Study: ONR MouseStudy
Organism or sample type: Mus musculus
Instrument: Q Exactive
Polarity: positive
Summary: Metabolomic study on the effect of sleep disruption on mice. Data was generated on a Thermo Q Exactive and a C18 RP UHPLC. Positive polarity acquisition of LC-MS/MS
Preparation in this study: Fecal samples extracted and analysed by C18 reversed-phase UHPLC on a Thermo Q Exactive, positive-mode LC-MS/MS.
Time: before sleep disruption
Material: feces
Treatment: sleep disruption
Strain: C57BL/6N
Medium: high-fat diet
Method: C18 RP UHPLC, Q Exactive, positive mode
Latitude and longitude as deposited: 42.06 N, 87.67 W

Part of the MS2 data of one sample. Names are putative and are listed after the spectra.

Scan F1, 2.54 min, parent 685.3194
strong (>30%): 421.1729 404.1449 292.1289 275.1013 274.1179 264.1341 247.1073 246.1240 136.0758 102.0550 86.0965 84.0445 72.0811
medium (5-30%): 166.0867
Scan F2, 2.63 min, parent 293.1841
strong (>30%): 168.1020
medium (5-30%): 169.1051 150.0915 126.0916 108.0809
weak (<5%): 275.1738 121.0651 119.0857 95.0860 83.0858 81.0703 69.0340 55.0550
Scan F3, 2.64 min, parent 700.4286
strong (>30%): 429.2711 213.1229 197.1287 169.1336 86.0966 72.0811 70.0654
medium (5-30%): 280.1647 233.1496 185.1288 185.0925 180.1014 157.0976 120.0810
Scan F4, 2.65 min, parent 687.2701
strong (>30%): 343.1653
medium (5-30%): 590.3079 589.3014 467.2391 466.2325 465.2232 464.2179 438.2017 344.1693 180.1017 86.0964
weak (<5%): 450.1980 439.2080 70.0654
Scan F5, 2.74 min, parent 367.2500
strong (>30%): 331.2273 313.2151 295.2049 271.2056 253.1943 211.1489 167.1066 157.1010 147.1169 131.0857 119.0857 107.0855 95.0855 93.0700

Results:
F1 (685.3194): Ion C33H45N6O10+, likely [M+H]+ of C33H44N6O10; structure open. Confidence 0.96.
Ranked candidates for C33H44N6O10 [M+H]+: CC(C)C(NC(=O)C(CCC(=O)O)NC(=O)C(Cc1ccc(O)cc1)NC(=O)C(N)CCC(N)=O)C(=O)NC(Cc1ccccc1)C(=O)O (in silico): 0.23; other: 0.77
Annotated peaks: m/z 72.0811 C4H10N+; m/z 84.0445 C4H6NO+; m/z 86.0965 C5H12N+; m/z 102.0550 C4H8NO2+; m/z 136.0758 C8H10NO+; m/z 166.0867 C9H12NO2+; m/z 246.1240 C13H16N3O2+; m/z 247.1073 C13H15N2O3+; m/z 264.1341 C13H18N3O3+; m/z 274.1179 C14H16N3O3+; m/z 292.1289 C14H18N3O4+; m/z 404.1449 C19H22N3O7+
F2 (293.1841): The ion is C16H25N2O3+.
Annotated peaks: m/z 108.0809 C7H10N+; m/z 126.0916 C7H12NO+; m/z 150.0915 C9H12NO+; m/z 168.1020 C9H14NO2+
F3 (700.4286): Ion C32H58N7O10+, likely [M+H]+ of C32H57N7O10; structure open.
Annotated peaks: m/z 70.0654 C4H8N+; m/z 72.0811 C4H10N+; m/z 86.0966 C5H12N+; m/z 120.0810 C8H10N+; m/z 157.0976 C7H13N2O2+; m/z 169.1336 C9H17N2O+; m/z 180.1014 C10H14NO2+; m/z 185.0925 C8H13N2O3+; m/z 185.1288 C9H17N2O2+; m/z 197.1287 C10H17N2O2+; m/z 213.1229 C10H17N2O3+; m/z 280.1647 C14H22N3O3+
F4 (687.2701): Not annotated.
F5 (367.2500): Ion C21H35O5+, likely [M+H]+ of C21H34O5; structure open. Confidence 0.91.
Ranked candidates for C21H34O5 [M+H]+: CC12CCC(O)CC1CCC1C2C(O)CC2(C)C1CCC2(O)C(=O)CO: 0.30; other: 0.70
Annotated peaks: m/z 93.0700 C7H9+; m/z 95.0855 C7H11+; m/z 107.0855 C8H11+; m/z 119.0857 C9H11+; m/z 131.0857 C10H11+; m/z 147.1169 C11H15+; m/z 157.1010 C12H13+; m/z 167.1066 C10H15O2+; m/z 253.1943 C19H25+; m/z 271.2056 C19H27O+ (loss of C2H8O4); m/z 295.2049 C21H27O+ (loss of H8O4); m/z 313.2151 C21H29O2+ (loss of 3 H2O); m/z 331.2273 C21H31O3+ (loss of 2 H2O)
